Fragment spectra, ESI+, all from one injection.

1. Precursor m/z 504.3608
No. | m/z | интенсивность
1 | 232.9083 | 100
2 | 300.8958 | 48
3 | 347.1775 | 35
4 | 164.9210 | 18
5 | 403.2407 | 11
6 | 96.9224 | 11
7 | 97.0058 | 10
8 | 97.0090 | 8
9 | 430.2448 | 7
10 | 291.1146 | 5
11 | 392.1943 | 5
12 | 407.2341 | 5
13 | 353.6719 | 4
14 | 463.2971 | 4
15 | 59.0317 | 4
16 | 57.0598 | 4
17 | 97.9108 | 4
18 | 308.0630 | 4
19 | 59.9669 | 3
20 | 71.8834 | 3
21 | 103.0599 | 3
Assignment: No confident match or formula. Observed at 7.8 min. Energy setting: 27.5.

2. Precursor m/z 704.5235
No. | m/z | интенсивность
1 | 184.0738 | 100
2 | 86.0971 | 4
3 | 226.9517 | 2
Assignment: Level 3: PC 30:1 | C38H74NO8P | [M+H]+. Sum composition; the individual chains are not resolved. Observed at 8.7 min. Energy setting: 27.5.

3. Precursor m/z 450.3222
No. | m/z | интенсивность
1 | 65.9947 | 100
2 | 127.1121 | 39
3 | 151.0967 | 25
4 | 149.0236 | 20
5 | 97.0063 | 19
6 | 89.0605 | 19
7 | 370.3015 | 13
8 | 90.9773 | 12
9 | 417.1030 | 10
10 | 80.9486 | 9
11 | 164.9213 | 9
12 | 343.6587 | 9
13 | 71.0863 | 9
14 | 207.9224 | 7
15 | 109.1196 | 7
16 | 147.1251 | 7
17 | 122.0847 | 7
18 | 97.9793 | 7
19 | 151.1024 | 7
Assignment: Ion formula C26H44NO5+; adduct and structure open. Observed at 2.8 min. Energy setting: 27.5.

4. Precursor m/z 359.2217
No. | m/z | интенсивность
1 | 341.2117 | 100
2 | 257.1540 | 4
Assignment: Ion C22H31O4+, likely [M+H]+ of C22H30O4; structure open. Likely class: Benzopyrans. Observed at 3.5 min. Energy setting: 27.5.
Structure candidates for C22H30O4 [M+H]+, most likely first: delta(9)-Tetrahydrocannabinolic acid, CCCCCc1cc2c(c(O)c1C(=O)O)C1C=C(C)CCC1C(C)(C)O2, p=0.44 | CCCCCc1cc2c(c(O)c1C(=O)O)C1C3C(CCC3(C)O2)C1(C)C, p=0.12 | CCCCCc1cc2c3c(c1C(=O)O)OC1(C)CCC(C3C1)C(C)(C)O2, p=0.08 | Thca-b, CCCCCc1cc(O)c2c(c1C(=O)O)OC(C)(C)C1CCC(C)=CC21, p=0.06 | CCCCc1cc2c(c(O)c1C(=O)O)C1(C)C=C(C)CCC1C(C)(C)O2, p=0.06 | none of these, p=0.24

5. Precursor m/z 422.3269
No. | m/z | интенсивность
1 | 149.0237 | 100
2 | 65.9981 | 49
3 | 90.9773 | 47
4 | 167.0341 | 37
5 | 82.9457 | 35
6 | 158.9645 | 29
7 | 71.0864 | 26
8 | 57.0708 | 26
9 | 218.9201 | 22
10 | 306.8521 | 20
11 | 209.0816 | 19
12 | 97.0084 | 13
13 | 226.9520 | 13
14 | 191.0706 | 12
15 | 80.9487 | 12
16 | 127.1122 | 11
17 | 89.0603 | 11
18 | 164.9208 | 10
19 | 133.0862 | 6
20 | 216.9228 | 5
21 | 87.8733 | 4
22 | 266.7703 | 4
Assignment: Ion formula C25H44NO4+; adduct and structure open. Likely class: Benzene and substituted derivatives. Observed at 5.1 min. Energy setting: 27.5.

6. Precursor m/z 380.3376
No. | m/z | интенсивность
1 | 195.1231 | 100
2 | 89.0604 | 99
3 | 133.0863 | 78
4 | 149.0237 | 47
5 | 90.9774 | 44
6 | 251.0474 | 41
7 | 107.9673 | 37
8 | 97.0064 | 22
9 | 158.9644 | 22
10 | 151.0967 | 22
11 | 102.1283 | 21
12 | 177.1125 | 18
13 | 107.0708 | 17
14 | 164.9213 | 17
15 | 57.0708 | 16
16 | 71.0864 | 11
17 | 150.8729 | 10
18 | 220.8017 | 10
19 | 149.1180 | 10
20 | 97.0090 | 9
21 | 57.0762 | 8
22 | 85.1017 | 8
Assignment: Ion formula C20H46NO5+; adduct and structure open. Likely class: Organooxygen compounds. Observed at 3.8 min. Energy setting: 27.5.

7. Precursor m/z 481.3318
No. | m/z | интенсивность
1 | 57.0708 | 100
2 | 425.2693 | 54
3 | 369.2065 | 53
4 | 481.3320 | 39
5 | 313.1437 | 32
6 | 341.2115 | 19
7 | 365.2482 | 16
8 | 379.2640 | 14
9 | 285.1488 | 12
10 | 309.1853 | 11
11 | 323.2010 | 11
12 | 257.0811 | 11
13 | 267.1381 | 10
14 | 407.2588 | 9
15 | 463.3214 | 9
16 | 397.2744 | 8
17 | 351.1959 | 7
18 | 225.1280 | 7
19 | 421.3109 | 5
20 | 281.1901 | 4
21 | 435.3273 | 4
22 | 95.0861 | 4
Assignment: Ion formula C31H45O4+; adduct and structure open. Observed at 4.0 min. Energy setting: 27.5.

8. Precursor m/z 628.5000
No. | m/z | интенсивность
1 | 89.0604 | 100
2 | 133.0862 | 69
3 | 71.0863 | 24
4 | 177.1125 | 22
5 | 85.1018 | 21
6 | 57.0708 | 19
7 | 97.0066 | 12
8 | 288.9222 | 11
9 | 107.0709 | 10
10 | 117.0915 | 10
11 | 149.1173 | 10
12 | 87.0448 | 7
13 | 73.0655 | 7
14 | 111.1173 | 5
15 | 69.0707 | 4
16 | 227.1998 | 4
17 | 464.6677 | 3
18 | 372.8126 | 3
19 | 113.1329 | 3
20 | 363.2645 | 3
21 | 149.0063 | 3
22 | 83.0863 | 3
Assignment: Ion C32H70NO10+, likely [M+NH4]+ of C32H66O10; structure open. Likely class: Organooxygen compounds. Observed at 4.0 min. Energy setting: 27.5.
Structure candidates for C32H66O10 [M+NH4]+, most likely first: CCCCCCCCCCCCCCOCCOCCOCCOCCOCCOCCOCCOCCOCCO, p=0.50 | none of these, p=0.50

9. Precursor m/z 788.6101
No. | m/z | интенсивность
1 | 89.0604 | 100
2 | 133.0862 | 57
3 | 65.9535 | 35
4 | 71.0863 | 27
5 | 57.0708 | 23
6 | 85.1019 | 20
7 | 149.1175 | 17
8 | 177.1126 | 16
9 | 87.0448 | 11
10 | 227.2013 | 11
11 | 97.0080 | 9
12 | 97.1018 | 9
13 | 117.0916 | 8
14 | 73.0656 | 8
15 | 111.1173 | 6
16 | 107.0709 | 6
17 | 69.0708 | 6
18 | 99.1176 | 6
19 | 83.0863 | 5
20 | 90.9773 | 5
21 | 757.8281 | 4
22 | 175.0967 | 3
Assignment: Ion C40H86NO13+, likely [M+NH4]+ of C40H82O13; structure open. Likely class: Organooxygen compounds. Observed at 4.9 min. Energy setting: 27.5.
Structure candidates for C40H82O13 [M+NH4]+, most likely first: CCCCCCCCCCCCCCCCOCCOCCOCCOCCOCCOCCOCCOCCOCCOCCOCCOCCO, p=0.48 | CCCCCCCCCCCCC(CC)COCCOCCOCCOCCOCCOCCOCCOCCOCCOCCOCCOCCO, p=0.03 | none of these, p=0.49

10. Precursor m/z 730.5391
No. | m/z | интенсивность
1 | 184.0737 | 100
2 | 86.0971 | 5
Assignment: [M+H]+ of PC 32:2, C40H76NO8P (rule-based lipid annotation). Only the total of carbons and double bonds is known. Observed at 8.8 min. Energy setting: 27.5.

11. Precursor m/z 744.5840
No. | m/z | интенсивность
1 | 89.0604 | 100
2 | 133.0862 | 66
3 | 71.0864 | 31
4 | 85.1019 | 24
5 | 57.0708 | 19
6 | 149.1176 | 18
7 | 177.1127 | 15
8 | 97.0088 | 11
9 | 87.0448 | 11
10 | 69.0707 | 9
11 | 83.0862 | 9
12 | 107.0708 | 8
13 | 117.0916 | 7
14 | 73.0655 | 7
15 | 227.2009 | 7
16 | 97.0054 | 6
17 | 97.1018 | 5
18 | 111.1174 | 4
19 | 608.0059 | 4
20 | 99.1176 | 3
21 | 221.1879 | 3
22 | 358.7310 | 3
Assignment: Ion C38H82NO12+, likely [M+NH4]+ of C38H78O12; structure open. Likely class: Organooxygen compounds. Observed at 5.0 min. Energy setting: 27.5.
Structure candidates for C38H78O12 [M+NH4]+, most likely first: CCCCCCCCCCCCCCCCOCCOCCOCCOCCOCCOCCOCCOCCOCCOCCOCCO, p=0.44 | none of these, p=0.56

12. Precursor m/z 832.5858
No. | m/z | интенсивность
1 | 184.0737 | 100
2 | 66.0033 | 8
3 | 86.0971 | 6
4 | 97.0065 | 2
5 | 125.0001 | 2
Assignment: Level 3: PC 40:7 | C48H82NO8P | [M+H]+. Observed at 9.4 min. Energy setting: 27.5.

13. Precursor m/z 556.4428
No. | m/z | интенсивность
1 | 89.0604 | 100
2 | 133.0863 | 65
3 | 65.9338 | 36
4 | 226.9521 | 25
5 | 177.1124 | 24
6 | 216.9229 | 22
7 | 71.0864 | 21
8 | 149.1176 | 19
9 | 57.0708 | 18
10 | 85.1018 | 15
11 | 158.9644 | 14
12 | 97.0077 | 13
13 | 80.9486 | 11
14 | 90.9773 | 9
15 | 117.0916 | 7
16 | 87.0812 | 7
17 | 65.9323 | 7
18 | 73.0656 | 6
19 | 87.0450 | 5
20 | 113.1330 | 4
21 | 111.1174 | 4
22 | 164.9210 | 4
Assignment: Ion C28H62NO9+, likely [M+NH4]+ of C28H58O9; structure open. Likely class: Organooxygen compounds. Observed at 2.9 min. Energy setting: 27.5.
Structure candidates for C28H58O9 [M+NH4]+, most likely first: Octaethylene glycol monododecyl ether, CCCCCCCCCCCCOCCOCCOCCOCCOCCOCCOCCOCCO, p=0.49 | CCCCCCOCCOCCOCCOCCOCCOCCOCCOCCOCCCCCC, p=0.05 | CCCCCCCCCCCCC(O)COCCOCCOCCOCCOCCOCCOCCO, p=0.03 | none of these, p=0.43

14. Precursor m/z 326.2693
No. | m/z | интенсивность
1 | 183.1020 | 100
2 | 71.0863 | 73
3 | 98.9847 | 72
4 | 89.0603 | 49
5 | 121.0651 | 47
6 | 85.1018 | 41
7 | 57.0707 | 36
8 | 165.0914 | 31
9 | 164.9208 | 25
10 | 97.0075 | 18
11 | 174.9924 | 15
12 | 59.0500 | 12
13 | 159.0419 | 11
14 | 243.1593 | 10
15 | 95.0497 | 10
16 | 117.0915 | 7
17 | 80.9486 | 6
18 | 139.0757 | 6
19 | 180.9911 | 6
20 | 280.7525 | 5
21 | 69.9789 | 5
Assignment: Ion C19H36NO3+, likely [M+NH4]+ of C19H32O3; structure open. Observed at 2.7 min. Energy setting: 27.5.
Structure candidates for C19H32O3 [M+NH4]+, most likely first: 2-[2-[4-(2-methyloctan-2-yl)phenoxy]ethoxy]ethanol, CCCCCCC(C)(C)c1ccc(OCCOCCO)cc1, p=0.15 | 2-[2-(4-nonylphenoxy)ethoxy]ethanol, CCCCCCCCCc1ccc(OCCOCCO)cc1, p=0.07 | 2-[2-(4-nonan-2-ylphenoxy)ethoxy]ethanol, CCCCCCCC(C)c1ccc(OCCOCCO)cc1, p=0.03 | none of these, p=0.75

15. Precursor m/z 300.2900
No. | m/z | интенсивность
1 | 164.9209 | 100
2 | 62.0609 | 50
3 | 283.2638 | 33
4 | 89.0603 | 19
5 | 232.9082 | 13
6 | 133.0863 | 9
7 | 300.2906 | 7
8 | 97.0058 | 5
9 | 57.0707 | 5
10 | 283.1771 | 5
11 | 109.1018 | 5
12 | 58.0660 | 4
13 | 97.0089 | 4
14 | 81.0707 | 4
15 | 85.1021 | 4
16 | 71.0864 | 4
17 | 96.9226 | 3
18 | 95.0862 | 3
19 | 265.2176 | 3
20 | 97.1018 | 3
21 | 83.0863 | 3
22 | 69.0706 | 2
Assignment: Level 3: NAE 16:0 | C18H37NO2 | [M+H]+. Branching and the place of the chain on the backbone are not determined. Observed at 4.2 min. Energy setting: 27.5.

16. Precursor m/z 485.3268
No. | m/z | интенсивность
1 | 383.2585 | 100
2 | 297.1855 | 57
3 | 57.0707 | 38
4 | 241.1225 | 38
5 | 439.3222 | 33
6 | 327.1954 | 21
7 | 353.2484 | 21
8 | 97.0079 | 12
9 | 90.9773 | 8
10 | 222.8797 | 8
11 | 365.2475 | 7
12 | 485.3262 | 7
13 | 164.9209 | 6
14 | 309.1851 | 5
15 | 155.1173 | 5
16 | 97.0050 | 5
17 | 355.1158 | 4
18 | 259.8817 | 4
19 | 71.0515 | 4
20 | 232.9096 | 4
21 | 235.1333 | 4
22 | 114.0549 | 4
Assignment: Ion C30H45O5+, likely [M+H]+ of C30H44O5; structure open. Likely class: Benzene and substituted derivatives. Observed at 4.5 min. Energy setting: 27.5.

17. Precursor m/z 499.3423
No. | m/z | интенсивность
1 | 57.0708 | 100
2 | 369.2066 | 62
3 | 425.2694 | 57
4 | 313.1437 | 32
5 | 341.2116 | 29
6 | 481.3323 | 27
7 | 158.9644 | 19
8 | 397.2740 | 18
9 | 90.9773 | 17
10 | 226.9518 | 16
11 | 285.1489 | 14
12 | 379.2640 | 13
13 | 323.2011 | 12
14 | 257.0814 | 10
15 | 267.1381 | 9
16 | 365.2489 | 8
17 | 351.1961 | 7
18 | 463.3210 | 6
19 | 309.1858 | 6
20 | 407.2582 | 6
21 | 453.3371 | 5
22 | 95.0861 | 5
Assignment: Ion C31H47O5+, likely [M+H]+ of C31H46O5; structure open. Observed at 4.0 min. Energy setting: 27.5.

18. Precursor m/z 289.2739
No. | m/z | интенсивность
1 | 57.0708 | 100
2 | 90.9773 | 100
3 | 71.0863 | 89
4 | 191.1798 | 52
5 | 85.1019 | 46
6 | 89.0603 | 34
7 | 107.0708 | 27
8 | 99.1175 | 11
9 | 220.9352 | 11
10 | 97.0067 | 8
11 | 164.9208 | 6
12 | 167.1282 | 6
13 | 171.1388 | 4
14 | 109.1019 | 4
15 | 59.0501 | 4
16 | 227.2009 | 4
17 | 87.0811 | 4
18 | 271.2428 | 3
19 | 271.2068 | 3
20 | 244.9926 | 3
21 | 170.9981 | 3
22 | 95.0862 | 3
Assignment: Ion C17H37O3+, likely [M+H]+ of C17H36O3; structure open. Likely class: Organooxygen compounds. Observed at 3.3 min. Energy setting: 27.5.
Structure candidates for C17H36O3 [M+H]+, most likely first: 2-(2-tridecoxyethoxy)ethanol, CCCCCCCCCCCCCOCCOCCO, p=0.30 | 2-[2-(11-methyldodecoxy)ethoxy]ethanol, CC(C)CCCCCCCCCCOCCOCCO, p=0.04 | none of these, p=0.66

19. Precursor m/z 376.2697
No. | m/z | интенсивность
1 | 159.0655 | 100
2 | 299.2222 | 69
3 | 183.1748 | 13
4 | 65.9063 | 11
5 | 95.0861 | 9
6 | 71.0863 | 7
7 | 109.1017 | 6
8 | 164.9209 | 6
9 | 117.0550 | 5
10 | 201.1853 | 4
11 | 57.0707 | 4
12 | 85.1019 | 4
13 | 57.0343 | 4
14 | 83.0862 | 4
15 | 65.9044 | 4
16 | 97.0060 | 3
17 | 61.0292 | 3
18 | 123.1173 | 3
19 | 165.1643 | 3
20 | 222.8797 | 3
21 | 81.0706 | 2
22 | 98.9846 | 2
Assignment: Ion C19H38NO6+, likely [M+NH4]+ of C19H34O6; structure open. Likely class: Glycerolipids. Observed at 3.4 min. Energy setting: 27.5.

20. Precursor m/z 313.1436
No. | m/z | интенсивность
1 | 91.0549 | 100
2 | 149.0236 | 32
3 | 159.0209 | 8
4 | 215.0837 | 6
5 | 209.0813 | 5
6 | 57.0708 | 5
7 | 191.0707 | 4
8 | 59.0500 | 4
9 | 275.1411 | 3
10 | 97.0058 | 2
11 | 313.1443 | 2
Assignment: Ion formula C19H21O4+; adduct and structure open. Likely class: Benzene and substituted derivatives. Co-elutes with scan 17, which gives this ion as a fragment: possibly formed in the source. Observed at 4.0 min. Energy setting: 27.5.

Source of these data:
Organism: Homo sapiens
Instrument: Thermo Q Exactive Orbitrap
Study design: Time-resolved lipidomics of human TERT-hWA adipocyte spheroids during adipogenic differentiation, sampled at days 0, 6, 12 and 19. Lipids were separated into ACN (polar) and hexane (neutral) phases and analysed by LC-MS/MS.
Time: day 0
Method: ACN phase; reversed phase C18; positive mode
Extract: ACN phase
Strain: TERT-hWA
Treatment: adipogenic differentiation cocktail
Material: Adipocyte spheroids
Study: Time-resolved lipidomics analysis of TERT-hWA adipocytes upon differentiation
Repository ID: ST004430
